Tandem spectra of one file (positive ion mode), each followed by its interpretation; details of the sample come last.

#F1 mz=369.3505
- 30-100%: 81.070 [C6H9+] / 95.086 [C7H11+] / 109.101 [C8H13+] / 135.117 [C10H15+] / 147.117 [C11H15+] / 161.132 [C12H17+] / 369.351 [C27H45+ precursor]
- 5-30%: 67.055 [C5H7+] / 69.070 [C5H9+] / 83.086 [C6H11+] / 93.070 [C7H9+] / 105.070 [C8H9+] / 107.086 [C8H11+] / 119.086 [C9H11+]
-> Composition C27H45+; not identified further. Class: Steroids and steroid derivatives. Confidence 1.00. Retention 1 s.

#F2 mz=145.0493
- 30-100%: 71.050 [C4H7O+ loss of C2H2O3] / 99.044 [C5H7O2+ loss of CH2O2]
- 5-30%: 53.039 [C4H5+ loss of C2H4O4] / 55.019 [C3H3O+ loss of C3H6O3] / 57.034 [C3H5O+ loss of C3H4O3] / 70.066 / 81.034 [C5H5O+ loss of CH2O2 + H2O] / 85.029 [C4H5O2+ loss of C2H4O2] / 98.060 / 100.048 / 127.039 [C6H7O3+ loss of H2O] / 145.049 [C6H9O4+ precursor]
- 0-5%: 84.045 / 118.065
-> Composition C6H9O4+; not identified further. Confidence 1.00. Retention 1 s.

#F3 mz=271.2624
- 30-100%: 57.071 [C4H9+] / 271.263 [C17H35O2+ precursor]
- 5-30%: 55.055 [C4H7+] / 67.055 [C5H7+] / 69.070 [C5H9+] / 71.086 [C5H11+] / 81.070 [C6H9+] / 83.086 [C6H11+] / 85.102 [C6H13+] / 95.086 [C7H11+] / 97.102 [C7H13+] / 103.076 [C5H11O2+] / 117.091 [C6H13O2+] / 135.117 [C10H15+]
-> Likely formula C17H34O2 ([M+H]+, ion C17H35O2+). Class: Fatty Acyls. Confidence 0.99. Retention 2 s.
Structure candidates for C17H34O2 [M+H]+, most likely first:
- Methyl hexadecanoate, CCCCCCCCCCCCCCCC(=O)OC 21%
- other 79%

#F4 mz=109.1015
- 30-100%: 67.055 [C5H7+ loss of C3H6] / 81.070 [C6H9+ loss of C2H4] / 109.101 [C8H13+ precursor]
- 5-30%: 53.039 [C4H5+ loss of C4H8] / 55.019 / 55.055 [C4H7+ loss of C4H6] / 65.039 [C5H5+ loss of C3H8] / 69.070 [C5H9+ loss of C3H4] / 79.055 [C6H7+ loss of C2H6] / 80.058 / 81.034 / 83.050 / 91.054 / 93.070 [C7H9+ loss of CH4]
-> Composition C8H13+; not identified further. Confidence 1.00. Retention 3 s.

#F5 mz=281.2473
- 30-100%: 55.055 [C4H7+] / 57.071 [C4H9+] / 67.055 [C5H7+] / 69.070 [C5H9+] / 71.086 [C5H11+] / 81.070 [C6H9+] / 83.086 [C6H11+] / 95.086 [C7H11+] / 97.101 [C7H13+] / 109.101 [C8H13+]
- 5-30%: 79.055 [C6H7+] / 93.070 [C7H9+] / 111.117 [C8H15+] / 245.226 [C18H29+ loss of 2 H2O]
-> Composition C18H33O2+; not identified further. Class: Fatty Acyls. Confidence 1.00. Retention 3 s.

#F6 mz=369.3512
- 30-100%: 81.070 [C6H9+] / 95.086 [C7H11+] / 109.101 [C8H13+] / 135.117 [C10H15+] / 147.117 [C11H15+] / 161.132 [C12H17+] / 369.351 [C27H45+ precursor]
- 5-30%: 67.055 [C5H7+] / 69.070 [C5H9+] / 83.086 [C6H11+] / 93.070 [C7H9+] / 105.070 [C8H9+] / 107.086 [C8H11+] / 133.101 [C10H13+]
-> Composition C27H45+; not identified further. Class: Steroids and steroid derivatives. Confidence 1.00. Retention 11 s.

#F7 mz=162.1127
- 30-100%: 103.039 [C4H7O3+ loss of C3H9N] / 162.112 [C7H16NO3+ precursor]
- 5-30%: 60.081 [C3H10N+] / 85.029 [C4H5O2+ loss of C3H11NO] / 102.092 [C5H12NO+ loss of C2H4O2]
- 0-5%: 57.034 [C3H5O+] / 61.085 / 84.045 [C4H6NO+ loss of C3H10O2] / 84.081 [C5H10N+ loss of C2H6O3] / 101.060 [C5H9O2+ loss of C2H7NO] / 104.043 / 133.034 / 160.133
-> Composition C7H16NO3+; not identified further. Class: Organonitrogen compounds. Confidence 1.00. Retention 15 s.

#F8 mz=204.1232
- 30-100%: 85.029 [C4H5O2+ acylcarnitine marker] / 204.123 [C9H18NO4+ precursor]
- 5-30%: 60.081 [C3H10N+ protonated trimethylamine] / 145.049 [C6H9O4+ (piece *CC(CC(=O)O)OC(C)=O)]
- 0-5%: 70.066 / 86.032 / 144.102 [C7H14NO2+ loss of C2H4O2]
-> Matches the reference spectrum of Acetylcarnitine. Formula C9H18NO4, ion [M]+, structure CC(=O)OC(CC(=O)O)C[N+](C)(C)C. Lipid shorthand: CAR 2:0. Compound class: Fatty Acyls. Retention 16 s.

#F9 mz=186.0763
- 30-100%: 70.066 [C4H8N+] / 84.045 [C4H6NO+] / 84.081 [C5H10N+] / 85.029 [C4H5O2+] / 86.097 [C5H12N+ loss of C3O4] / 114.055 [C5H8NO2+ loss of C3H4O2] / 126.055 [C6H8NO2+ loss of C2H4O2] / 140.070 [C7H10NO2+ loss of CH2O2] / 186.075 [C8H12NO4+ precursor]
- 5-30%: 72.081 [C4H10N+] / 98.984 / 116.972 / 125.000 / 184.073
-> Ion formula probably C8H12NO4+. Confidence 0.54. Retention 25 s.

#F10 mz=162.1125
- 30-100%: 60.081 [C3H10N+] / 103.039 [C4H7O3+ loss of C3H9N] / 162.112 [C7H16NO3+ precursor]
- 5-30%: 84.045 / 85.029 [C4H5O2+ loss of C3H11NO] / 102.092 [C5H12NO+ loss of C2H4O2] / 160.133
- 0-5%: 56.050 / 57.034 [C3H5O+] / 84.960 / 101.060 / 116.071 / 118.065 / 133.035
-> [M+H]+ of C7H15NO3. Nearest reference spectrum Carnitine, C[N+](C)(C)CC(O)CC(=O)[O-]; the fit is partial, so an isomer is as likely. Class: Organic nitrogen compounds > Organonitrogen compounds. Retention 26 s.

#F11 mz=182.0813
- 30-100%: 119.049 [C8H7O+ loss of CH5NO2] / 123.044 [C7H7O2+ loss of C2H5NO] / 136.076 [C8H10NO+ loss of CH2O2] / 165.054 [C9H9O3+ loss of NH3]
- 5-30%: 91.055 [C7H7+ loss of C2H5NO3] / 95.049 [C6H7O+ loss of C3H5NO2] / 113.964 / 137.079 / 147.044 [C9H7O2+ loss of H2O + NH3] / 182.081 [C9H12NO3+ precursor]
- 0-5%: 72.938 / 86.097 / 141.958 / 166.058
-> Composition C9H12NO3+; not identified further. Class: Carboxylic acids and derivatives. Confidence 1.00. Retention 28 s.

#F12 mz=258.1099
- 30-100%: 86.097 [C5H12N+] / 104.107 [C5H14NO+]
- 5-30%: 60.081 [C3H10N+] / 70.066 / 84.081 / 98.984 [H4O4P+] / 125.000 [C2H6O4P+] / 132.102 / 184.073 [C5H15NO4P+ loss of C3H6O2] / 258.110 [C8H21NO6P+ precursor]
- 0-5%: 72.081 / 105.111 / 129.102
-> Level 3: C8H20NO6P | [M+H]+ | Glycero-3-phosphocholine or isomer | P(=O)([O-])(OCC[N+](C)(C)C)OCC(O)CO. Class: Lipids and lipid-like molecules > Glycerophospholipids. Retention 28 s.

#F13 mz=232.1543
- 30-100%: 85.029 [C4H5O2+] / 232.154 [C11H22NO4+ precursor]
- 5-30%: 60.081 [C3H10N+] / 70.066 [C4H8N+] / 72.081 [C4H10N+] / 84.081 [C5H10N+] / 86.097 [C5H12N+] / 173.080 [C8H13O4+ loss of C3H9N] / 230.158
- 0-5%: 86.032 / 191.048
-> [M+H]+ of CAR 4:0, C11H21NO4 (rule-based lipid annotation). Retention 30 s.

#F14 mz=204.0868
- 30-100%: 60.045 [C2H6NO+] / 85.029 [C4H5O2+] / 86.097 [C5H12N+]
- 5-30%: 60.081 [C3H10N+] / 72.081 [C4H10N+] / 84.081 [C5H10N+] / 145.049 [C6H9O4+ loss of C2H5NO] / 158.117 / 204.086 [C8H14NO5+ precursor]
- 0-5%: 84.045 [C4H6NO+] / 87.100 / 98.097 [C6H12N+] / 112.112 / 179.991
-> Composition C8H14NO5+; not identified further. Confidence 0.99. Retention 31 s.

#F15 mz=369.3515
- 30-100%: 81.070 [C6H9+] / 95.086 [C7H11+] / 109.101 [C8H13+] / 135.117 [C10H15+] / 147.117 [C11H15+] / 161.132 [C12H17+] / 369.351 [C27H45+ precursor]
- 5-30%: 67.055 [C5H7+] / 69.071 [C5H9+] / 83.086 [C6H11+] / 88.022 / 93.070 [C7H9+] / 105.070 [C8H9+] / 107.086 [C8H11+]
-> Formula only (level 4): ion C27H45+; adduct uncertain. Retention 32 s.

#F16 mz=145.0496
- 30-100%: 71.050 [C4H7O+ loss of C2H2O3] / 99.044 [C5H7O2+ loss of CH2O2]
- 5-30%: 53.039 [C4H5+ loss of C2H4O4] / 81.034 [C5H5O+ loss of CH2O2 + H2O] / 84.045 / 98.060 / 100.048 / 127.039 [C6H7O3+ loss of H2O] / 145.049 [C6H9O4+ precursor]
- 0-5%: 55.019 / 57.034 [C3H5O+ loss of C3H4O3] / 85.029 [C4H5O2+ loss of C2H4O2]
-> Composition C6H9O4+; not identified further. Confidence 1.00. Retention 33 s.

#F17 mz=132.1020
- 30-100%: 86.097 [C5H12N+ loss of CH2O2]
- 5-30%: 87.100 / 90.055 [C3H8NO2+ loss of C3H6]
- 0-5%: 103.054
-> Composition C6H14NO2+; not identified further. Class: Carboxylic acids and derivatives. Possibly formed in the source. Confidence 1.00. Retention 34 s.

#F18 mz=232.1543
- 30-100%: 85.029 [C4H5O2+] / 232.154 [C11H22NO4+ precursor]
- 5-30%: 60.081 [C3H10N+] / 74.061 [C3H8NO+] / 86.097 [C5H12N+] / 173.081 [C8H13O4+ loss of C3H9N]
- 0-5%: 70.066 / 72.081 [C4H10N+] / 84.081 [C5H10N+] / 86.032
-> [M+H]+ of CAR 4:0, C11H21NO4 (rule-based lipid annotation). Branching and the place of the chain on the backbone are not determined. Retention 41 s.

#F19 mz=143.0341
- 30-100%: 71.050 [C4H7O+ loss of C2O3] / 99.044 [C5H7O2+ loss of CO2] / 143.034 [C6H7O4+ precursor]
- 5-30%: 53.039 [C4H5+ loss of C2H2O4] / 56.943 / 70.066 / 81.034 [C5H5O+ loss of CH2O3] / 85.029 [C4H5O2+ loss of C2H2O2] / 98.060 / 113.964 / 127.039
- 0-5%: 55.019 [C3H3O+ loss of C3H4O3] / 57.034 [C3H5O+ loss of C3H2O3] / 72.938
-> Composition C6H7O4+; not identified further. Confidence 0.98. Retention 42 s.

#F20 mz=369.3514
- 30-100%: 81.070 [C6H9+] / 95.086 [C7H11+] / 109.101 [C8H13+] / 147.117 [C11H15+] / 161.132 [C12H17+] / 369.351 [C27H45+ precursor]
- 5-30%: 67.055 [C5H7+] / 69.071 [C5H9+] / 83.086 [C6H11+] / 93.070 [C7H9+] / 105.070 [C8H9+] / 107.086 [C8H11+] / 119.086 [C9H11+] / 135.117 [C10H15+]
-> Formula only (level 4): ion C27H45+; adduct uncertain. Retention 43 s.

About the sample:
Sample origin: Mus musculus
MS platform: Q Exactive Plus
This injection: treatment: infected, benznidazole; strain: C3H/HeJ; method: C8 column, positive mode, Q Exactive Plus; material: oesophagus; health: acute Chagas disease; time: 17 days after infection
Dataset: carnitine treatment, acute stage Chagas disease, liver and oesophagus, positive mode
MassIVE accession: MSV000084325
